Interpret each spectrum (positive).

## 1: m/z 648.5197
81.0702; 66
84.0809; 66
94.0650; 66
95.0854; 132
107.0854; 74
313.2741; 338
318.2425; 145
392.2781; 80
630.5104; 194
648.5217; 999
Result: Ion formula probably C39H70NO6+. RT = 454 s.
Peak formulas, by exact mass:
81.0702 = C6H9+
84.0809 = C5H10N+
94.0650 = C6H8N+
95.0854 = C7H11+
107.0854 = C8H11+
313.2741 = C19H37O3+
318.2425 = C20H32NO2+
392.2781 = C23H38NO4+
630.5104 = C39H68NO5+ loss of H2O
648.5217 = C39H70NO6+ (precursor)

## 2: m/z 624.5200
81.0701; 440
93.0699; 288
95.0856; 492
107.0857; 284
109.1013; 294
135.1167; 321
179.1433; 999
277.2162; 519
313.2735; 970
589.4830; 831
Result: Ion C37H70NO6+, likely [M+NH4]+ of C37H66O6; structure open. Class: Glycerolipids. RT = 398 s.
Peak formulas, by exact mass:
81.0701 = C6H9+
93.0699 = C7H9+
95.0856 = C7H11+
107.0857 = C8H11+
109.1013 = C8H13+
135.1167 = C10H15+
179.1433 = C12H19O+
277.2162 = C18H29O2+
313.2735 = C19H37O3+
589.4830 = C37H65O5+ loss of H2O + NH3

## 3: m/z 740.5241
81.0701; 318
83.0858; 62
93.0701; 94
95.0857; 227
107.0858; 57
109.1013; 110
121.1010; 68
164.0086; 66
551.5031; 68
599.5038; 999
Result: PE 36:4, C41H74NO8P, [M+H]+; phosphatidylethanolamine by its class-specific fragments. RT = 462 s.
Peak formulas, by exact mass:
81.0701 = C6H9+
83.0858 = C6H11+
93.0701 = C7H9+
95.0857 = C7H11+
107.0858 = C8H11+
109.1013 = C8H13+
551.5031 = C35H67O4+
599.5038 = C39H67O4+

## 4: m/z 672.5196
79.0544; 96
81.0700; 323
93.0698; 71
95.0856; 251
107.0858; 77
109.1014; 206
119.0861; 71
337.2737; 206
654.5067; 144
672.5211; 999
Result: Ion formula probably C41H70NO6+. RT = 417 s.
Peak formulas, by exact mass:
79.0544 = C6H7+
81.0700 = C6H9+
93.0698 = C7H9+
95.0856 = C7H11+
107.0858 = C8H11+
109.1014 = C8H13+
119.0861 = C9H11+
337.2737 = C21H37O3+
654.5067 = C41H68NO5+ loss of H2O
672.5211 = C41H70NO6+ (precursor)

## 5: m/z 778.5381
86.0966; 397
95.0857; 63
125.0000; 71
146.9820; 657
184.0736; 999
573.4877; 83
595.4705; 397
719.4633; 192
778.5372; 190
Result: The ion is C42H78NNaO8P+. Class: Glycerophospholipids. RT = 463 s.
Peak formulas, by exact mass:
86.0966 = C5H12N+
95.0857 = C7H11+
146.9820 = C2H5NaO4P+
719.4633 = C39H69NaO8P+ loss of C3H9N
778.5372 = C42H78NNaO8P+ (precursor)

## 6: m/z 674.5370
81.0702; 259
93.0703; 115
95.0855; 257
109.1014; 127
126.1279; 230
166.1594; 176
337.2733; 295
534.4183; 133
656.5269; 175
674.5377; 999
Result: Best formula C41H71NO6 as [M+H]+; not identified further. RT = 449 s.
Peak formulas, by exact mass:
81.0702 = C6H9+
93.0703 = C7H9+
95.0855 = C7H11+
109.1014 = C8H13+
126.1279 = C8H16N+
166.1594 = C11H20N+
337.2733 = C21H37O3+
534.4183 = C32H56NO5+
656.5269 = C41H70NO5+ loss of H2O
674.5377 = C41H72NO6+ (precursor)

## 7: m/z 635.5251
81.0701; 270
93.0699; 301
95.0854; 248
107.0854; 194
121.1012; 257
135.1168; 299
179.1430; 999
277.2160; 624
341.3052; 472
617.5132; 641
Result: Ion formula probably C39H71O6+. RT = 431 s.
Peak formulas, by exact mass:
81.0701 = C6H9+
93.0699 = C7H9+
95.0854 = C7H11+
107.0854 = C8H11+
135.1168 = C10H15+
179.1430 = C12H19O+
277.2160 = C18H29O2+
341.3052 = C21H41O3+
617.5132 = C39H69O5+ loss of H2O

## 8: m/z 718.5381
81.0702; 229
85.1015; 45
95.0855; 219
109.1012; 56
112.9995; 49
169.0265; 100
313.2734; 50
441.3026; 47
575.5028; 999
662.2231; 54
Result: The ion is C39H77NO8P+. Class: Glycerophospholipids. RT = 416 s.
Peak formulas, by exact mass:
81.0702 = C6H9+
85.1015 = C6H13+
95.0855 = C7H11+
109.1012 = C8H13+
112.9995 = CH6O4P+
169.0265 = C4H10O5P+
313.2734 = C19H37O3+
575.5028 = C37H67O4+

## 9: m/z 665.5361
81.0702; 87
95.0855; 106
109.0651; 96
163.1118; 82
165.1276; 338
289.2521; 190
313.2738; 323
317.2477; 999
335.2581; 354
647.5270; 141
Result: Ion formula probably C40H73O7+. RT = 396 s.
Peak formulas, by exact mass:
81.0702 = C6H9+
95.0855 = C7H11+
109.0651 = C7H9O+
163.1118 = C11H15O+
165.1276 = C11H17O+
289.2521 = C20H33O+
313.2738 = C19H37O3+
317.2477 = C21H33O2+
335.2581 = C21H35O3+
647.5270 = C40H71O6+ loss of H2O

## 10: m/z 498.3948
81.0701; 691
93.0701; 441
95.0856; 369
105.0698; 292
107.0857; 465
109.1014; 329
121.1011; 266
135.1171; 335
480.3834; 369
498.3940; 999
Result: The ion is C32H52NO3+. RT = 406 s.
Peak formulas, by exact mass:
81.0701 = C6H9+
93.0701 = C7H9+
95.0856 = C7H11+
105.0698 = C8H9+
107.0857 = C8H11+
109.1014 = C8H13+
135.1171 = C10H15+
480.3834 = C32H50NO2+ loss of H2O
498.3940 = C32H52NO3+ (precursor)

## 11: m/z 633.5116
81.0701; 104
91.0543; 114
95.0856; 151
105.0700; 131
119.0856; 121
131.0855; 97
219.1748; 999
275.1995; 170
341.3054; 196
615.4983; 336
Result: C39H69O6+ fits the precursor and fragments; [M+H]+ of C39H68O6. Structure not assigned. RT = 412 s.
Peak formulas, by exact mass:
81.0701 = C6H9+
91.0543 = C7H7+
95.0856 = C7H11+
105.0700 = C8H9+
119.0856 = C9H11+
131.0855 = C10H11+
219.1748 = C15H23O+
275.1995 = C18H27O2+
341.3054 = C21H41O3+
615.4983 = C39H67O5+ loss of H2O

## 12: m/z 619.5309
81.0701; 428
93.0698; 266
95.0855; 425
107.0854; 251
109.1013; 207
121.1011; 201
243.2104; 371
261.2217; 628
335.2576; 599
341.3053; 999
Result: Ion C39H71O5+, likely [M+H]+ of C39H70O5; structure open. Class: Glycerolipids. RT = 426 s.
Peak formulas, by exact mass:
81.0701 = C6H9+
93.0698 = C7H9+
95.0855 = C7H11+
107.0854 = C8H11+
109.1013 = C8H13+
243.2104 = C18H27+
261.2217 = C18H29O+
335.2576 = C21H35O3+
341.3053 = C21H41O3+

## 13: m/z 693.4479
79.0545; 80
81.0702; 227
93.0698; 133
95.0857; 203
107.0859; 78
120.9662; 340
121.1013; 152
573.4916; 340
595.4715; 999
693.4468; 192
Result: Ion C37H67NaO8P+, likely [M+Na]+ of C37H67O8P; structure open. Class: Glycerophospholipids. RT = 462 s.
Peak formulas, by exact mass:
79.0545 = C6H7+
81.0702 = C6H9+
93.0698 = C7H9+
95.0857 = C7H11+
107.0859 = C8H11+
595.4715 = C37H64NaO4+ loss of H3PO4
693.4468 = C37H67NaO8P+ (precursor)

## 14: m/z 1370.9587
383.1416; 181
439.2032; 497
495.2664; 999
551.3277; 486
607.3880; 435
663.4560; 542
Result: Not annotated. RT = 455 s

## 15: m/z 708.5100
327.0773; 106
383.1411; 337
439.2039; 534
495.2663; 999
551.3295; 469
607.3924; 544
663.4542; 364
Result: Not annotated. RT = 458 s

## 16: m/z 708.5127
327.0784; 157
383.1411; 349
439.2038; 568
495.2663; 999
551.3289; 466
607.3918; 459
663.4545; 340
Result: Unknown. RT = 452 s

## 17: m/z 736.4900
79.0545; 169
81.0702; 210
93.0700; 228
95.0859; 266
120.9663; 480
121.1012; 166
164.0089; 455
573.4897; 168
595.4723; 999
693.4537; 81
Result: The ion is C39H72NNaO8P+. Class: Glycerophospholipids. RT = 461 s.
Peak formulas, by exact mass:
79.0545 = C6H7+
81.0702 = C6H9+
93.0700 = C7H9+
95.0859 = C7H11+
164.0089 = C2H8NNaO4P+
573.4897 = C37H65O4+

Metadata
Source: Cucumis melo
Mass spectrometer: Q Exactive
Preparation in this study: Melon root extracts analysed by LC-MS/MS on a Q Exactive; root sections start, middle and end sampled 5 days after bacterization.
Run details: time: 5 days; material: root, start section
Data set: bacterized roots
